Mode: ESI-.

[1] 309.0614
71.0138 21 C3H3O2-
89.0398 3 C7H5-
115.0037 12 C4H3O4- (piece *C(CC(=O)O)C(=O)O)
117.0349 8 C8H5O- (loss of C6H8O7)
133.0142 10 C4H5O5- (piece *OC(CC(=O)O)C(=O)O)
134.0374 75 C8H6O2-•
135.0409 3
149.0611 6 C9H9O2- (piece *C=Cc1ccc(O)c(OC)c1)
178.0269 5
193.0505 100 C10H9O4- (piece *OC(=O)C=Cc1ccc(O)c(OC)c1)
194.0539 3
Identity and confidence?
Level 2: feruloyl malate | C14H14O8 | [M-H]- | COc1cc(C=CC(=O)OC(CC(=O)O)C(=O)O)ccc1O. CE 27.5.

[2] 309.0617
71.0138 20 C3H3O2-
72.9931 2 C2HO3-
115.0038 37 C4H3O4- (piece *C(CC(=O)O)C(=O)O)
117.0346 5 C8H5O- (loss of C6H8O7)
133.0144 84 C4H5O5- (piece *OC(CC(=O)O)C(=O)O)
134.0375 100 C8H6O2-•
135.0405 4
149.0606 4 C9H9O2- (piece *C=Cc1ccc(O)c(OC)c1)
193.0506 72 C10H9O4- (piece *OC(=O)C=Cc1ccc(O)c(OC)c1)
194.0542 2
Identity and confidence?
Putatively feruloyl malate (C14H14O8, [M-H]-): COc1cc(C=CC(=O)OC(CC(=O)O)C(=O)O)ccc1O. CE 27.5.

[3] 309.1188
58.0058 3
59.0138 100 C2H3O2-
71.0138 48 C3H3O2-
72.9930 4 C2HO3-
73.0296 3 C3H5O2-
83.0138 2 C4H3O2-
85.0295 12 C4H5O2-
87.0088 2 C3H3O3-
89.0244 51 C3H5O3-
95.0139 3 C5H3O2-
101.0244 31 C4H5O3-
113.0246 17 C5H5O3- (loss of C7H16O6)
119.0350 24 C4H7O4- (loss of C8H14O5)
129.0558 4 C6H9O3- (loss of C6H12O6)
133.0296 2
135.0453 4
143.0342 2
147.0665 13 C6H11O4- (loss of C6H10O5)
149.0243 4
161.0457 3 C6H9O5- (loss of C6H12O4)
163.0402 4
175.0400 3
177.0192 2
179.0559 3 C6H11O6- (loss of C6H10O3)
187.0401 16
191.0347 7
205.0505 9
309.1188 94 C12H21O9- precursor
What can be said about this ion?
Level 3: related to the [M-H]- ion of Trehalose, OCC1OC(OC2OC(CO)C(O)C(O)C2O)C(O)C(O)C1O, with -O2 (-31.9898 Da). Likely C12H22O9, observed as [M-H]-. Most simply two oxygens fewer, position undetermined. Treat the relationship as a lead only. CE 27.5.

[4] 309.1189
58.0059 3
59.0138 95 C2H3O2-
71.0138 55 C3H3O2-
72.9930 5 C2HO3-
83.0137 4 C4H3O2-
85.0293 8 C4H5O2-
89.0244 57 C3H5O3-
95.0140 4 C5H3O2-
101.0243 33 C4H5O3-
113.0244 20 C5H5O3- (loss of C7H16O6)
119.0349 27 C4H7O4- (loss of C8H14O5)
133.0140 2
143.0358 2
147.0656 2
149.0242 3
161.0453 2
175.0399 4
177.0196 7 C9H5O4- (loss of C3H16O5)
177.0560 3
179.0561 3
187.0399 4
190.0273 2
191.0338 2
205.0505 4 C11H9O4- (loss of CH12O5)
265.0709 2
309.1188 100 C12H21O9- precursor
Which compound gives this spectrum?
Composition C12H21O9-; not identified further. Confidence 1.00. CE 27.5.

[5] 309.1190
58.0059 3
59.0138 89 C2H3O2-
71.0138 43 C3H3O2-
72.9931 3 C2HO3-
73.0293 3 C3H5O2-
83.0139 3 C4H3O2-
85.0295 8 C4H5O2-
87.0084 2 C3H3O3-
89.0244 43 C3H5O3-
95.0137 3 C5H3O2-
101.0244 25 C4H5O3-
113.0245 15 C5H5O3- (loss of C7H16O6)
119.0350 20 C4H7O4- (loss of C8H14O5)
129.0559 7 C6H9O3- (loss of C6H12O6)
143.0346 2 C6H7O4- (loss of C6H14O5)
147.0663 9 C6H11O4- (loss of C6H10O5)
149.0454 2 C5H9O5- (loss of C7H12O4)
161.0454 3 C6H9O5- (loss of C6H12O4)
179.0557 3 C6H11O6- (loss of C6H10O3)
267.1087 2
309.1190 100 C12H21O9- precursor
Which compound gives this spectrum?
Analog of Trehalose (OCC1OC(OC2OC(CO)C(O)C(O)C2O)C(O)C(O)C1O); mass difference -31.9898, -O2. Likely C12H22O9, observed as [M-H]-. Probably two oxygens fewer; the site is not known. CE 27.5.

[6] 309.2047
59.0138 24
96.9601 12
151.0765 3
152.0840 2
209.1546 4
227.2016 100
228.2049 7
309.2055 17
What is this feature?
Unknown. CE 27.5.

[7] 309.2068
57.0344 3
69.0345 6 C4H5O-
97.0295 27 C5H5O2-
97.0659 2
111.0818 2
125.0970 4
137.0970 5 C9H13O- (loss of C9H16O3)
163.1130 5 C11H15O- (loss of C7H14O3)
165.1287 10 C11H17O- (loss of C7H12O3)
171.1030 16 C9H15O3- (loss of C9H14O)
181.1232 3
193.1230 5 C12H17O2- (loss of C6H12O2)
195.1396 2
209.1180 5 C12H17O3- (loss of C6H12O)
211.1340 3
223.1331 3
227.1287 5 C12H19O4- (loss of C6H10)
247.2058 12
273.1862 4 C18H25O2- (loss of 2 H2O)
291.1965 100 C18H27O3- (loss of H2O)
292.1993 7
309.2072 60 C18H29O4- precursor
Best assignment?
Composition C18H29O4-; not identified further. Confidence 1.00. CE 27.5.

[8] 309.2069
59.0137 2 C2H3O2-
69.0344 7 C4H5O-
97.0294 5
119.0865 15 C9H11- (loss of C9H18O4)
121.1026 3
125.0973 6 C8H13O- (loss of C10H16O3)
127.1124 4
137.0972 27 C9H13O- (loss of C9H16O3)
139.1124 2
152.0838 3
155.1083 3 C9H15O2- (loss of C9H14O2)
167.1077 4 C10H15O2- (loss of C8H14O2)
171.1026 100 C9H15O3- (loss of C9H14O)
172.1056 2
183.1024 3 C10H15O3- (loss of C8H14O)
185.1181 22 C10H17O3- (loss of C8H12O)
201.1129 8 C10H17O4- (loss of C8H12)
209.1546 3
211.1339 2
213.1136 10 C11H17O4- (loss of C7H12)
247.2064 3
273.1848 6
291.1964 41 C18H27O3- (loss of H2O)
292.2009 3
309.2069 43 C18H29O4- precursor
Identity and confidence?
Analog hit: FA 18:2;O3 | [M-H]- | delta -18.0106 | -H2O. That gives C18H29O4-. The link is tentative. CE 27.5.

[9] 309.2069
57.0344 3
59.0137 2 C2H3O2-
69.0343 3 C4H5O-
107.0866 2 C8H11-
119.0866 21 C9H11- (loss of C9H18O4)
123.0822 2
125.0971 6 C8H13O- (loss of C10H16O3)
127.1131 3
135.0820 2 C9H11O- (loss of C9H18O3)
137.0972 32 C9H13O- (loss of C9H16O3)
151.1134 2
155.1077 4 C9H15O2- (loss of C9H14O2)
167.1078 3 C10H15O2- (loss of C8H14O2)
171.1026 100 C9H15O3- (loss of C9H14O)
172.1060 3
183.1033 6 C10H15O3- (loss of C8H14O)
185.1182 22 C10H17O3- (loss of C8H12O)
195.1027 4 C11H15O3- (loss of C7H14O)
197.1176 3
201.1136 5 C10H17O4- (loss of C8H12)
209.1547 2
213.1132 6 C11H17O4- (loss of C7H12)
229.1960 3
273.1861 10 C18H25O2- (loss of 2 H2O)
291.1964 31 C18H27O3- (loss of H2O)
292.1981 2
309.2070 60 C18H29O4- precursor
Identity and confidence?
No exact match. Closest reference: FA 18:2;O3 ([M-H]- 327.2177), shifted by -18.0106 (-H2O). Ion formula C18H29O4-. The formula is firmer than the structure. CE 27.5.

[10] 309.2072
57.0344 1 C3H5O-
59.0138 2 C2H3O2-
69.0344 1 C4H5O-
71.0137 1 C3H3O2-
73.0293 1 C3H5O2-
97.0658 2 C6H9O-
123.0815 2 C8H11O- (loss of C10H18O3)
125.0607 2 C7H9O2- (loss of C11H20O2)
125.0973 7 C8H13O- (loss of C10H16O3)
127.1128 2 C8H15O- (loss of C10H14O3)
137.0970 2 C9H13O- (loss of C9H16O3)
139.1127 2 C9H15O- (loss of C9H14O3)
141.0921 2 C8H13O2- (loss of C10H16O2)
141.1280 1 C9H17O- (loss of C9H12O3)
153.0923 2 C9H13O2- (loss of C9H16O2)
155.1081 1 C9H15O2- (loss of C9H14O2)
171.1030 4 C9H15O3- (loss of C9H14O)
183.1391 1 C11H19O2- (loss of C7H10O2)
199.0976 5 C10H15O4- (loss of C8H14)
200.1052 8
201.1127 5 C10H17O4- (loss of C8H12)
211.1709 1 C13H23O2- (loss of C5H6O2)
213.1138 1 C11H17O4- (loss of C7H12)
232.2150 1
247.2059 7
263.2016 1 C17H27O2- (loss of CH2O2)
265.2167 2
273.1873 1 C18H25O2- (loss of 2 H2O)
281.2121 1 C17H29O3- (loss of CO)
291.1969 14 C18H27O3- (loss of H2O)
292.1992 1
309.2071 100 C18H29O4- precursor
Best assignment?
Composition C18H29O4-; not identified further. Confidence 1.00. CE 27.5.

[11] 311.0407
59.0138 10 C2H3O2-
65.0395 2
71.0138 16 C3H3O2-
77.0398 2
81.0344 2
89.0242 2
95.0502 4
101.0247 2
105.0345 12 C7H5O-
107.0501 7 C7H7O-
108.0216 4
109.0296 29 C6H5O2-
115.0035 8 C4H3O4- (loss of C9H8O5)
121.0294 2
123.0453 8 C7H7O2- (loss of C6H4O7)
133.0296 100 C8H5O2- (loss of C5H6O7)
134.0329 3
135.0455 12 C8H7O2- (loss of C5H4O7)
143.0503 4 C10H7O- (loss of C3H4O8)
149.0604 3
151.0401 20 C8H7O3- (loss of C5H4O6)
161.0607 6 C10H9O2- (loss of C3H2O7)
171.0454 3
177.0197 8 C9H5O4- (loss of C4H6O5)
177.0556 6 C10H9O3- (loss of C3H2O6)
179.0340 5
189.0556 26 C11H9O3- (loss of C2H2O6)
195.0299 47 C9H7O5- (loss of C4H4O4)
196.0331 2
207.0662 2
Which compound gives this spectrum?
Ion C13H11O9-, likely [M-H]- of C13H12O9; structure open. Confidence 0.98. CE 27.5.

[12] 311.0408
59.0138 11 C2H3O2-
71.0138 13 C3H3O2-
72.9931 2
81.0345 2
89.0246 3
95.0502 3
101.0243 2
105.0346 11 C7H5O-
107.0503 8 C7H7O-
108.0216 5
109.0295 39 C6H5O2-
115.0037 9 C4H3O4- (loss of C9H8O5)
121.0299 3
123.0453 7 C7H7O2- (loss of C6H4O7)
133.0295 100 C8H5O2- (loss of C5H6O7)
134.0332 3
135.0452 13 C8H7O2- (loss of C5H4O7)
143.0501 5 C10H7O- (loss of C3H4O8)
149.0610 4
151.0402 24 C8H7O3- (loss of C5H4O6)
161.0606 6 C10H9O2- (loss of C3H2O7)
171.0450 6 C11H7O2- (loss of C2H4O7)
177.0188 7 C9H5O4- (loss of C4H6O5)
177.0557 5 C10H9O3- (loss of C3H2O6)
181.0505 2
189.0556 27 C11H9O3- (loss of C2H2O6)
195.0298 52 C9H7O5- (loss of C4H4O4)
196.0332 2
207.0663 3
221.0457 2
267.0648 3
What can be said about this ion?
Ion C13H11O9-, likely [M-H]- of C13H12O9; structure open. Confidence 0.98. CE 27.5.

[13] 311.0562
59.0138 9 C2H3O2-
72.9930 4 C2HO3-
109.0295 10 C6H5O2-
133.0297 3 C8H5O2- (loss of C9H6O4)
134.0373 18 C8H6O2-•
135.0455 5
136.0167 7 C7H4O3-•
137.0245 4 C7H5O3- (loss of C10H6O3)
151.0403 7
174.0319 4
178.0270 2
196.0528 6 C13H8O2-•
211.0399 5 C13H7O3- (loss of C4H4O3)
211.0748 2
221.0614 3 C15H9O2- (loss of C2H2O4)
223.0401 7
224.0477 13 C14H8O3-•
225.0552 4 C14H9O3- (loss of C3H2O3)
237.0558 5 C15H9O3- (loss of C2H2O3)
238.0636 5
239.0711 10 C15H11O3- (loss of C2O3)
249.0553 3 C16H9O3- (loss of CH2O3)
250.0630 5
251.0350 7
252.0426 49 C15H8O4-•
253.0462 5
254.0578 4
265.0505 3 C16H9O4- (loss of CH2O2)
267.0660 50 C16H11O4- (loss of CO2)
268.0693 4
269.0821 4
283.0618 7 C16H11O5- (loss of CO)
283.0978 4
293.1036 3
296.0333 4
311.0565 100 C17H11O6- precursor
Identity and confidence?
Composition C17H11O6-; not identified further. Confidence 1.00. CE 27.5.

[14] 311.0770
59.0137 3
71.0137 2
97.0295 3
109.0294 15 C6H5O2-
133.0137 2
133.0295 10 C8H5O2- (loss of C6H10O6)
135.0451 28 C8H7O2- (loss of C6H8O6)
143.0502 13 C10H7O- (loss of C4H8O7)
146.0373 3
149.0606 15 C9H9O2- (loss of C5H6O6)
151.0399 4 C8H7O3- (loss of C6H8O5)
159.0449 3
161.0243 2
161.0607 21 C10H9O2- (loss of C4H6O6)
165.0559 3
171.0451 15 C11H7O2- (loss of C3H8O6)
174.0323 5
177.0192 3
177.0556 11 C10H9O3- (loss of C4H6O5)
179.0349 2
189.0556 100 C11H9O3- (loss of C3H6O5)
190.0588 5
195.0293 4 C9H7O5- (loss of C5H8O3)
207.0661 10 C11H11O4- (loss of C3H4O4)
221.0453 5 C11H9O5- (loss of C3H6O3)
What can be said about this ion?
Ion C14H15O8-, likely [M-H]- of C14H16O8; structure open. Confidence 0.99. CE 27.5.

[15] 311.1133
59.0138 100 C2H3O2-
71.0138 5 C3H3O2-
85.0295 2
101.0242 6 C4H5O3-
113.0242 2
134.0374 2
161.0458 3
252.0421 4
267.0659 4
269.1016 4
Best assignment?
Ion C15H19O7-, likely [M-H]- of C15H20O7; structure open. Confidence 0.98. CE 27.5.
Structure candidates for C15H20O7 [M-H]-, most likely first: CC(=O)OCC1OC(OCc2ccccc2)C(O)C(O)C1O (20%); other (80%)

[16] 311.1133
59.0138 100 C2H3O2-
71.0138 5 C3H3O2-
85.0295 2
101.0242 6 C4H5O3-
113.0242 2
134.0374 2
161.0458 3
252.0421 4
267.0659 4
269.1016 4
Annotation?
Ion C15H19O7-, likely [M-H]- of C15H20O7; structure open. Confidence 0.98. CE 27.5.
Structure candidates for C15H20O7 [M-H]-, most likely first: CC(=O)OCC1OC(OCc2ccccc2)C(O)C(O)C1O (20%); other (80%)

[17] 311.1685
79.9572 2
119.0503 1
170.0038 1
183.0119 52 C8H7O3S- (loss of C9H20)
184.0193 5
197.0276 2 C9H9O3S- (loss of C8H18)
216.0098 2
311.1684 100 C17H27O3S- precursor
Best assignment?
Ion C17H27O3S-, likely [M-H]- of C17H28O3S; structure open. Confidence 0.99. CE 27.5.
Structure candidates for C17H28O3S [M-H]-, most likely first: 4-undecan-3-ylbenzenesulfonic acid, CCCCCCCCC(CC)c1ccc(S(=O)(=O)O)cc1 (13%); 4-undecan-6-ylbenzenesulfonic acid, CCCCCC(CCCCC)c1ccc(S(=O)(=O)O)cc1 (11%); C11-LAS, CCCCCCC(CCCC)c1ccc(S(=O)(=O)O)cc1 (7%); 4-undecan-2-ylbenzenesulfonic acid, CCCCCCCCCC(C)c1ccc(S(=O)(=O)O)cc1 (7%); other (62%)

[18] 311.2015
133.0659 2
149.0971 100 C10H13O- (loss of C11H14O)
150.1006 5
183.0119 27
184.0195 4
311.2021 51 C21H27O2- precursor
What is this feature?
Ion C21H27O2-, likely [M-H]- of C21H28O2; structure open. Confidence 1.00. CE 27.5.
Structure candidates for C21H28O2 [M-H]-, most likely first: 4-tert-butyl-2-[(5-tert-butyl-2-hydroxyphenyl)methyl]phenol, CC(C)(C)c1ccc(O)c(Cc2cc(C(C)(C)C)ccc2O)c1 (13%); Cc1ccc(C(C)C)c(O)c1Cc1c(C)ccc(C(C)C)c1O (9%); 2-tert-butyl-6-[(3-tert-butyl-2-hydroxyphenyl)methyl]phenol, CC(C)(C)c1cccc(Cc2cccc(C(C)(C)C)c2O)c1O (5%); 4-butan-2-yl-2-[(5-butan-2-yl-2-hydroxyphenyl)methyl]phenol, CCC(C)c1ccc(O)c(Cc2cc(C(C)CC)ccc2O)c1 (4%); Cc1cc(Cc2cc(C)c(C(C)C)cc2O)c(O)cc1C(C)C (3%); other (66%)

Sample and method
Organism listed for the study: Ficus carica
Instrument: Q Exactive
Study: Reference metabolome of Ficus carica, several tissues, redundant spectra removed
